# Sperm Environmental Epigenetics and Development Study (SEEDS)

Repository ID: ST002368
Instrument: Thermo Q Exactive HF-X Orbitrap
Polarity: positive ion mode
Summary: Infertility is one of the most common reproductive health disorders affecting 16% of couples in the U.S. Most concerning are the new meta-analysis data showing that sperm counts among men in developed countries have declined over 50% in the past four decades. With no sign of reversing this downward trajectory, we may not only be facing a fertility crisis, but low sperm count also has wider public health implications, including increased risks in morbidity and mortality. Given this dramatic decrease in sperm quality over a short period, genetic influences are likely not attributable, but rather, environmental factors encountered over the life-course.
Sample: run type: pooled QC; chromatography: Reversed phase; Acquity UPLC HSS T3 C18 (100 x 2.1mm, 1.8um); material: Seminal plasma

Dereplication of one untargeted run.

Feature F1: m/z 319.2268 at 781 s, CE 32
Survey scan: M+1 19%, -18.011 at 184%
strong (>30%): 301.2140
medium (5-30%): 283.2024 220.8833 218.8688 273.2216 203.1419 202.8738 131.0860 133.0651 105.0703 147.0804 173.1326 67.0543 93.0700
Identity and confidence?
No confident match or formula.

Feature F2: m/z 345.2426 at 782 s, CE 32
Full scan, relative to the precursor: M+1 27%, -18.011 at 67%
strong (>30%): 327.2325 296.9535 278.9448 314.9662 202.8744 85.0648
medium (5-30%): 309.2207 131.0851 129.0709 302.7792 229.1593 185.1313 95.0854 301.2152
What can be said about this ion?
Composition C22H33O3+; not identified further. (p = 0.96).
Ranked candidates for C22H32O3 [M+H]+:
0.21 Medrysone, CC(=O)C1CCC2C3CC(C)C4=CC(=O)CCC4(C)C3C(O)CC12C
0.79 none of these
Fragment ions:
85.0648 C5H9O+
95.0854 C7H11+
129.0709 C10H9+
131.0851 C10H11+
229.1593 C16H21O+
309.2207 C22H29O+ loss of 2 H2O
327.2325 C22H31O2+ loss of H2O

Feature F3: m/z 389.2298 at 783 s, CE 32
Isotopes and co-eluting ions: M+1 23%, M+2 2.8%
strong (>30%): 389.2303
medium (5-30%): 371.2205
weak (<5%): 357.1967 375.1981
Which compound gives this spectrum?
Composition C21H34NaO5+; not identified further. (p = 0.91).
Ranked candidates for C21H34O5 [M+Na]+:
0.07 Prostaglandin E2 methyl ester, CCCCCC(O)C=CC1C(O)CC(=O)C1CC=CCCCC(=O)OC
0.06 Arbaprostil, CCCCCC(C)(O)C=CC1C(O)CC(=O)C1CC=CCCCC(=O)O
0.87 none of these
Fragment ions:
371.2205 C21H32NaO4+ loss of H2O
389.2303 C21H34NaO5+ precursor

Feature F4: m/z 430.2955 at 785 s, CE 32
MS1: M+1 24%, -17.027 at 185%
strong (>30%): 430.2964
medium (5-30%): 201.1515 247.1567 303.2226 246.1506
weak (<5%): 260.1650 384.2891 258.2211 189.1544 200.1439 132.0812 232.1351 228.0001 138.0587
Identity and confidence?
Composition C26H40NO4+; not identified further. (p = 0.95).
Fragment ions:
132.0812 C9H10N+
200.1439 C14H18N+
201.1515 C14H19N+•
247.1567 C15H21NO2+•
258.2211 C18H28N+
260.1650 C16H22NO2+
384.2891 C25H38NO2+ loss of CH2O2
430.2964 C26H40NO4+ precursor

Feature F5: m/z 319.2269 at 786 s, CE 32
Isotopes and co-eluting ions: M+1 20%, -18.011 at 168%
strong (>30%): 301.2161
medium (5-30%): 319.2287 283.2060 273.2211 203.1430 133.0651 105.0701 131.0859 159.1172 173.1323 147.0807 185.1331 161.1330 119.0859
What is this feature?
Composition C20H31O3+; not identified further. (p = 1.00).
Fragment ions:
105.0701 C8H9+
119.0859 C9H11+
131.0859 C10H11+
133.0651 C9H9O+
147.0807 C10H11O+
159.1172 C12H15+
161.1330 C12H17+
173.1323 C13H17+
185.1331 C14H17+
203.1430 C14H19O+
273.2211 C19H29O+ loss of CH2O2
283.2060 C20H27O+ loss of 2 H2O
301.2161 C20H29O2+ loss of H2O
319.2287 C20H31O3+ precursor

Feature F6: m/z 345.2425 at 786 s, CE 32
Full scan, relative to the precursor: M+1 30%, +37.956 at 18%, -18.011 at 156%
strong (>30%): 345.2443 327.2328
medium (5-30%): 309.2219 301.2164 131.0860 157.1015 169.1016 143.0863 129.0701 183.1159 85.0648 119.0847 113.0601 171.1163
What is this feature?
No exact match. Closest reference: PGB1, CCCCCC(O)C=CC1=C(CCCCCCC(=O)O)C(=O)CC1 ([M+H-H2O]+ 319.2268), shifted by +26.0157 (+C2H2). (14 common, 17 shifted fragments) Ion formula C22H33O3+. Treat the relationship as a lead only.
Fragment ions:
113.0601 C6H9O2+
119.0847 C9H11+
129.0701 C10H9+
131.0860 C10H11+
143.0863 C11H11+
157.1015 C12H13+
169.1016 C13H13+
171.1163 C13H15+
301.2164 C20H29O2+ loss of C2H4O
309.2219 C22H29O+ loss of 2 H2O
327.2328 C22H31O2+ loss of H2O
345.2443 C22H33O3+ precursor

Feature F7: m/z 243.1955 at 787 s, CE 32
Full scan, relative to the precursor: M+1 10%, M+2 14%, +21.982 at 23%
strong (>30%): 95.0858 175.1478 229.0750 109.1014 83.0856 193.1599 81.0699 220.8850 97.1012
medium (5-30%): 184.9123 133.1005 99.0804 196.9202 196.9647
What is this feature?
Composition C14H27O3+; not identified further. (p = 0.99).
Fragment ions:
81.0699 C6H9+
83.0856 C6H11+
95.0858 C7H11+
97.1012 C7H13+
99.0804 C6H11O+
109.1014 C8H13+
133.1005 C10H13+
175.1478 C13H19+ loss of CH8O3
193.1599 C13H21O+ loss of CH6O2

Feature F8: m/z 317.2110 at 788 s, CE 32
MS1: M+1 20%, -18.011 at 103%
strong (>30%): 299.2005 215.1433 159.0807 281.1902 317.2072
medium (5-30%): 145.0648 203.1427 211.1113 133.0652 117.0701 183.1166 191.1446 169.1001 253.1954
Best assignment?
Composition C20H29O3+; not identified further. (p = 1.00).
Fragment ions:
117.0701 C9H9+
133.0652 C9H9O+
145.0648 C10H9O+
159.0807 C11H11O+
183.1166 C14H15+
203.1427 C14H19O+
215.1433 C15H19O+
253.1954 C19H25+ loss of CH2O2 + H2O
281.1902 C20H25O+ loss of 2 H2O
299.2005 C20H27O2+ loss of H2O

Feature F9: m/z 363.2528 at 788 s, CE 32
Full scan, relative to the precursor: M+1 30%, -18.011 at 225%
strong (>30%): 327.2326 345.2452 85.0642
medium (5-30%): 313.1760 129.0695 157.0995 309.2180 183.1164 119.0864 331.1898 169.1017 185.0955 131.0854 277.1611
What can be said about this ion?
Composition C22H35O4+; not identified further. (p = 1.00).
Fragment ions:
85.0642 C5H9O+
119.0864 C9H11+
129.0695 C10H9+
131.0854 C10H11+
169.1017 C13H13+
183.1164 C14H15+
185.0955 C13H13O+
327.2326 C22H31O2+ loss of 2 H2O

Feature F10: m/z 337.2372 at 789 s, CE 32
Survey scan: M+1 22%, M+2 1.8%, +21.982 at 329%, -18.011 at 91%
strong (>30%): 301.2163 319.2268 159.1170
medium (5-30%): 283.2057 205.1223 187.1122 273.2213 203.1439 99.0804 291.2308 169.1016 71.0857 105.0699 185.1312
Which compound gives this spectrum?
Composition C20H33O4+; not identified further. (p = 1.00).
Fragment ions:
71.0857 C5H11+
99.0804 C6H11O+
105.0699 C8H9+
159.1170 C12H15+
169.1016 C13H13+
203.1439 C14H19O+
205.1223 C13H17O2+
273.2213 C19H29O+ loss of CH2O2 + H2O
283.2057 C20H27O+ loss of 3 H2O
301.2163 C20H29O2+ loss of 2 H2O
319.2268 C20H31O3+ loss of H2O

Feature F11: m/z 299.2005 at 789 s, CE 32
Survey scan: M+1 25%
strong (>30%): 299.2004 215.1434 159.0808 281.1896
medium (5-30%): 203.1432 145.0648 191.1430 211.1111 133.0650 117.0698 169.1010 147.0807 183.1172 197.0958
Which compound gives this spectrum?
Composition C20H27O2+; not identified further. (p = 1.00).
Fragment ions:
117.0698 C9H9+
133.0650 C9H9O+
145.0648 C10H9O+
147.0807 C10H11O+
159.0808 C11H11O+
169.1010 C13H13+
183.1172 C14H15+
191.1430 C13H19O+
197.0958 C14H13O+
203.1432 C14H19O+ loss of C6H8O
211.1111 C15H15O+ loss of C5H12O
215.1434 C15H19O+ loss of C5H8O
281.1896 C20H25O+ loss of H2O
299.2004 C20H27O2+ precursor

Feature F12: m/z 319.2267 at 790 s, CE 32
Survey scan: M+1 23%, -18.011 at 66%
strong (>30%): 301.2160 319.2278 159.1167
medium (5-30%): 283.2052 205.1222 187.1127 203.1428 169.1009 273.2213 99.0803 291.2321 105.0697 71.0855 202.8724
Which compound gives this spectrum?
Composition C20H31O3+; not identified further. (p = 1.00).
Fragment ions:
71.0855 C5H11+
99.0803 C6H11O+
105.0697 C8H9+
159.1167 C12H15+
169.1009 C13H13+
187.1127 C13H15O+
203.1428 C14H19O+
205.1222 C13H17O2+
273.2213 C19H29O+ loss of CH2O2
283.2052 C20H27O+ loss of 2 H2O
291.2321 C19H31O2+ loss of CO
301.2160 C20H29O2+ loss of H2O
319.2278 C20H31O3+ precursor

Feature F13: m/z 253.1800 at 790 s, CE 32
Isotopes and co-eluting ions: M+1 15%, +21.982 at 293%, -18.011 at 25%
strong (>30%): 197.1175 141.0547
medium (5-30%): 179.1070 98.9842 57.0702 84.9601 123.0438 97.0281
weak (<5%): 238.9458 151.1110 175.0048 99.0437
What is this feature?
Ion C15H25O3+, likely [M+H]+ of C15H24O3; structure open. (p = 0.92).
Ranked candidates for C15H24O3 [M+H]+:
0.09 5,7-ditert-butyl-8-oxabicyclo[3.2.1]octane-3,6-dione, CC(C)(C)C1C(=O)C2(C(C)(C)C)CC(=O)CC1O2
0.04 CC(C)(C)CC(=O)C=CC=CC(=O)OC(C)(C)C (in silico)
0.87 none of these
Fragment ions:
57.0702 C4H9+
97.0281 C5H5O2+
123.0438 C7H7O2+
141.0547 C7H9O3+
179.1070 C11H15O2+ loss of C4H10O
197.1175 C11H17O3+ loss of C4H8

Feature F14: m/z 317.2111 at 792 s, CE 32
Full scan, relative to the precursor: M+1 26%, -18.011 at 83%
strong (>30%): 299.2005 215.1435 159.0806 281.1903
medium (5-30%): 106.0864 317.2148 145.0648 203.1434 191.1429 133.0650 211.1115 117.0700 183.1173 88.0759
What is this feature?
Composition C20H29O3+; not identified further. (p = 1.00).
Fragment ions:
117.0700 C9H9+
133.0650 C9H9O+
145.0648 C10H9O+
159.0806 C11H11O+
183.1173 C14H15+
191.1429 C13H19O+
203.1434 C14H19O+
215.1435 C15H19O+
281.1903 C20H25O+ loss of 2 H2O
299.2005 C20H27O2+ loss of H2O
317.2148 C20H29O3+ precursor

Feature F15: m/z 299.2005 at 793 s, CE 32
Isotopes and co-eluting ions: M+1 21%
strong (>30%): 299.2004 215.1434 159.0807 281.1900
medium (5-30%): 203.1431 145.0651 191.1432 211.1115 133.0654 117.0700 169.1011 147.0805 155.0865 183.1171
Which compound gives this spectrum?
Composition C20H27O2+; not identified further. (p = 1.00).
Fragment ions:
117.0700 C9H9+
133.0654 C9H9O+
145.0651 C10H9O+
147.0805 C10H11O+
155.0865 C12H11+
159.0807 C11H11O+
169.1011 C13H13+
183.1171 C14H15+
191.1432 C13H19O+
203.1431 C14H19O+ loss of C6H8O
211.1115 C15H15O+ loss of C5H12O
215.1434 C15H19O+ loss of C5H8O
281.1900 C20H25O+ loss of H2O
299.2004 C20H27O2+ precursor

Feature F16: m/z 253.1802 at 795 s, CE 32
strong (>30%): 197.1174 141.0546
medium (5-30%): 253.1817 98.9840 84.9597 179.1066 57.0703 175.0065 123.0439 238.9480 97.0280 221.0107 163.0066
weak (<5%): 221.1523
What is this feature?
Ion C15H25O3+, likely [M+H]+ of C15H24O3; structure open. (p = 0.91).
Ranked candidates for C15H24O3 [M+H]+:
0.09 5,7-ditert-butyl-8-oxabicyclo[3.2.1]octane-3,6-dione, CC(C)(C)C1C(=O)C2(C(C)(C)C)CC(=O)CC1O2
0.04 CC(C)(C)CC(=O)C=CC=CC(=O)OC(C)(C)C (in silico)
0.87 none of these
Fragment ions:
57.0703 C4H9+
97.0280 C5H5O2+
123.0439 C7H7O2+
141.0546 C7H9O3+
179.1066 C11H15O2+ loss of C4H10O
197.1174 C11H17O3+ loss of C4H8
253.1817 C15H25O3+ precursor

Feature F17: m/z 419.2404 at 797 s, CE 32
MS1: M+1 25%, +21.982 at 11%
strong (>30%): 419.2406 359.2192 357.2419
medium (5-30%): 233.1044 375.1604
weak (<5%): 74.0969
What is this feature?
Composition C22H36NaO6+; not identified further. (p = 0.97).
Fragment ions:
359.2192 C20H32NaO4+ loss of C2H4O2
419.2406 C22H36NaO6+ precursor

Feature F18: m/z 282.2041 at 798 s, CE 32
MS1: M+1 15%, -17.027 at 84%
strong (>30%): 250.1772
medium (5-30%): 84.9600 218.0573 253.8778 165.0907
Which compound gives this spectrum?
Unassigned.

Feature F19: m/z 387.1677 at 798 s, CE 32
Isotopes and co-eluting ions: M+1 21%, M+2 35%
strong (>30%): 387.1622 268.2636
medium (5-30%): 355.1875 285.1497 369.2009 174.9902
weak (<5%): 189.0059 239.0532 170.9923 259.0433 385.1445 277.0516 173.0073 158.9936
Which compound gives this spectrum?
Unknown.

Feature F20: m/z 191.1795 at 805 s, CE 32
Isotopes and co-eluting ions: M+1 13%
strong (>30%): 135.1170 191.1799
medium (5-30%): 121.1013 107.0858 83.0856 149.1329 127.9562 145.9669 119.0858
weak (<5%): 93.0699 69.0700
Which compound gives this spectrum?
Composition C14H23+; not identified further. (p = 1.00).
Fragment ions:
83.0856 C6H11+
93.0699 C7H9+ loss of C7H14
107.0858 C8H11+ loss of C6H12
119.0858 C9H11+ loss of C5H12
121.1013 C9H13+ loss of C5H10
135.1170 C10H15+ loss of C4H8
149.1329 C11H17+ loss of C3H6
191.1799 C14H23+ precursor

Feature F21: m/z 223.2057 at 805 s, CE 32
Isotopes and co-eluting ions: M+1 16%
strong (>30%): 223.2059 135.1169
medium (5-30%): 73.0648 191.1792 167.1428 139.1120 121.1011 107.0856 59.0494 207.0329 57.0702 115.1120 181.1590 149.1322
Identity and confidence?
Composition C15H27O+; not identified further. (p = 1.00).
Fragment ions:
57.0702 C4H9+
59.0494 C3H7O+
73.0648 C4H9O+
107.0856 C8H11+
115.1120 C7H15O+
121.1011 C9H13+
135.1169 C10H15+ loss of C5H12O
139.1120 C9H15O+ loss of C6H12
149.1322 C11H17+ loss of C4H10O
167.1428 C11H19O+ loss of C4H8
181.1590 C12H21O+ loss of C3H6
191.1792 C14H23+ loss of CH4O
223.2059 C15H27O+ precursor

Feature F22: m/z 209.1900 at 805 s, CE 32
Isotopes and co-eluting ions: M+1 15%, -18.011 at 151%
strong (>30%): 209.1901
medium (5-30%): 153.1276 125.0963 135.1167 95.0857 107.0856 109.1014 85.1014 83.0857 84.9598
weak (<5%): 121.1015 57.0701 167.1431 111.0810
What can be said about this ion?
Composition C14H25O+; not identified further. (p = 1.00).
Fragment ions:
57.0701 C4H9+
83.0857 C6H11+
85.1014 C6H13+
95.0857 C7H11+
107.0856 C8H11+
109.1014 C8H13+
111.0810 C7H11O+ loss of C7H14
121.1015 C9H13+ loss of C5H12O
125.0963 C8H13O+ loss of C6H12
135.1167 C10H15+ loss of C4H10O
153.1276 C10H17O+ loss of C4H8
167.1431 C11H19O+ loss of C3H6
209.1901 C14H25O+ precursor

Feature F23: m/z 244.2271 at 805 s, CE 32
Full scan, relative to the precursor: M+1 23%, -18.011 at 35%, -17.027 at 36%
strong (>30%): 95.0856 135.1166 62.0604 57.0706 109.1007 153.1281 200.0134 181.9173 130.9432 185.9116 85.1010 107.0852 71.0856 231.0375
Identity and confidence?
Lipid: NAE 12:0 (C14H29NO2, [M+H]+).
Fragment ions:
57.0706 C4H9+
62.0604 C2H8NO+
71.0856 C5H11+
85.1010 C6H13+
95.0856 C7H11+
107.0852 C8H11+
109.1007 C8H13+

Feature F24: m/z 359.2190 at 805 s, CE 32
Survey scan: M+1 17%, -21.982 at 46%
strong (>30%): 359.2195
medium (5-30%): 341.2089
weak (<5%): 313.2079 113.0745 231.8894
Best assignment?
Composition C20H32NaO4+; not identified further. (p = 0.91).
Fragment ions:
341.2089 C20H30NaO3+ loss of H2O
359.2195 C20H32NaO4+ precursor

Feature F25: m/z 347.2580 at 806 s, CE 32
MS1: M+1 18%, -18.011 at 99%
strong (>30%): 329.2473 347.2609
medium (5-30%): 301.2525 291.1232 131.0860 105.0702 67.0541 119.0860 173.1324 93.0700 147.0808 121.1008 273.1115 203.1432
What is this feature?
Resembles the [M+H-H2O]+ spectrum of Prostaglandin A1 (CCCCCC(O)C=CC1C=CC(=O)C1CCCCCCC(=O)O, m/z 319.2268); the precursor differs by +C2H4. (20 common, 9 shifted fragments) Ion formula C22H35O3+. Treat the relationship as a lead only.
Fragment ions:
67.0541 C5H7+
93.0700 C7H9+
105.0702 C8H9+
119.0860 C9H11+
121.1008 C9H13+
131.0860 C10H11+
147.0808 C10H11O+
173.1324 C13H17+
203.1432 C14H19O+
301.2525 C21H33O+ loss of CH2O2
329.2473 C22H33O2+ loss of H2O
347.2609 C22H35O3+ precursor

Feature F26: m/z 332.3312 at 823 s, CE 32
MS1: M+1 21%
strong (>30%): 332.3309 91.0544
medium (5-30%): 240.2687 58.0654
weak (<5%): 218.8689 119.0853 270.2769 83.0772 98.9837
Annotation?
Composition C23H42N+; not identified further. Likely class: Benzene and substituted derivatives. (p = 1.00).
Fragment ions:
58.0654 C3H8N+
91.0544 C7H7+
240.2687 C16H34N+ loss of C7H8
332.3309 C23H42N+ precursor

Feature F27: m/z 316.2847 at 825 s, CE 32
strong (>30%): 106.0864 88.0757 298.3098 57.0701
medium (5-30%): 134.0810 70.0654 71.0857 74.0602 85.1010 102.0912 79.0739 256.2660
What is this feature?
Composition C18H38NO3+; not identified further. (p = 1.00).
Ranked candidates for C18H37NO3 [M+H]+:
0.25 N,N-bis(2-hydroxyethyl)tetradecanamide, CCCCCCCCCCCCCC(=O)N(CCO)CCO
0.75 none of these
Fragment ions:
57.0701 C4H9+
70.0654 C4H8N+
71.0857 C5H11+
74.0602 C3H8NO+
85.1010 C6H13+
88.0757 C4H10NO+
102.0912 C5H12NO+
106.0864 C4H12NO2+
134.0810 C5H12NO3+

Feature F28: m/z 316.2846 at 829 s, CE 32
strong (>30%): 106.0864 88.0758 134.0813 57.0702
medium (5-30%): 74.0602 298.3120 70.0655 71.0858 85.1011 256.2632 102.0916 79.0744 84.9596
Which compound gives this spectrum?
Composition C18H38NO3+; not identified further. (p = 1.00).
Ranked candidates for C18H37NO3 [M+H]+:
0.25 N,N-bis(2-hydroxyethyl)tetradecanamide, CCCCCCCCCCCCCC(=O)N(CCO)CCO
0.75 none of these
Fragment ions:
57.0702 C4H9+
70.0655 C4H8N+
71.0858 C5H11+
74.0602 C3H8NO+
85.1011 C6H13+
88.0758 C4H10NO+
102.0916 C5H12NO+
106.0864 C4H12NO2+
134.0813 C5H12NO3+
256.2632 C16H34NO+ loss of C2H4O2

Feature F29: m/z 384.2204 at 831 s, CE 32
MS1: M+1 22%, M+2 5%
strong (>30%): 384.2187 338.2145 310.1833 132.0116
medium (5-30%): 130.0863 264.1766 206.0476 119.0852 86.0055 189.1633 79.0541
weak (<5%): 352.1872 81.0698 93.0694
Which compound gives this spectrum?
Ion C20H34NO4S+, likely [M+H]+ of C20H33NO4S; structure open. (p = 0.94).
Fragment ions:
79.0541 C6H7+
81.0698 C6H9+
86.0055 C3H4NS+
93.0694 C7H9+
119.0852 C9H11+
130.0863 C6H12NO2+
132.0116 C4H6NO2S+
189.1633 C14H21+
206.0476 C7H12NO4S+
310.1833 C17H28NO2S+ loss of C3H6O2
338.2145 C19H32NO2S+ loss of CH2O2
384.2187 C20H34NO4S+ precursor

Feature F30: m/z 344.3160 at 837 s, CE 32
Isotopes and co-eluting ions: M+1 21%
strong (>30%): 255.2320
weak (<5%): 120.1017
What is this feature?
Composition C20H42NO3+; not identified further. (p = 0.98).
Fragment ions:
255.2320 C16H31O2+ loss of C4H11NO

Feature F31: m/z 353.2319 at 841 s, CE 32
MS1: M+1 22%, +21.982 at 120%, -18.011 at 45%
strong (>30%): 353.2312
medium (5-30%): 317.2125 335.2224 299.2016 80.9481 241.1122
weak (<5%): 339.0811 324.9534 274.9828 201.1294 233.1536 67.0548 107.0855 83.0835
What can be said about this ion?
Composition C20H33O5+; not identified further. (p = 1.00).
Ranked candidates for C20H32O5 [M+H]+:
0.13 13,14-dihydro-15-keto Prostaglandin D2, CCCCCC(=O)CCC1C(=O)CC(O)C1CC=CCCCC(=O)O
0.03 CC1=C2CCC3(O)CC2(CC(O)C2(O)C1CC(O)C2(C)C)CC3(C)O
0.03 Prostaglandin H2, CCCCCC(O)C=CC1C2CC(OO2)C1CC=CCCCC(=O)O
0.81 none of these
Fragment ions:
67.0548 C5H7+
107.0855 C8H11+
233.1536 C15H21O2+
299.2016 C20H27O2+ loss of 3 H2O
317.2125 C20H29O3+ loss of 2 H2O
335.2224 C20H31O4+ loss of H2O
353.2312 C20H33O5+ precursor

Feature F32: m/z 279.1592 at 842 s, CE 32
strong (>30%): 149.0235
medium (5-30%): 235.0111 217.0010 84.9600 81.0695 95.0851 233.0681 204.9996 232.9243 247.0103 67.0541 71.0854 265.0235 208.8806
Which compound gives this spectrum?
Composition C16H23O4+; not identified further. Likely class: Benzene and substituted derivatives. (p = 0.99).
Ranked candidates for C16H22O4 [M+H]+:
0.10 Diisobutyl phthalate, CC(C)COC(=O)c1ccccc1C(=O)OCC(C)C
0.09 MEHP, CCCCC(CC)COC(=O)c1ccccc1C(=O)O
0.07 Octyl hydrogen phthalate, CCCCCCCCOC(=O)c1ccccc1C(=O)O
0.04 Dibutyl phthalate, CCCCOC(=O)c1ccccc1C(=O)OCCCC
0.04 2-Methyl butyl propyl phthalate, CCCOC(=O)c1ccccc1C(=O)OCC(C)CC
0.66 none of these
Fragment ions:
67.0541 C5H7+
71.0854 C5H11+
81.0695 C6H9+
95.0851 C7H11+
149.0235 C8H5O3+

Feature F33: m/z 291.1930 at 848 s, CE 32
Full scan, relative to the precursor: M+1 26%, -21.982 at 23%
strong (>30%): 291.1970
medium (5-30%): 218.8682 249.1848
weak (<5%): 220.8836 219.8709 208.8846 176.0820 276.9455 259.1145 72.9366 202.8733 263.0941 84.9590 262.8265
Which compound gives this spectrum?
Unknown.
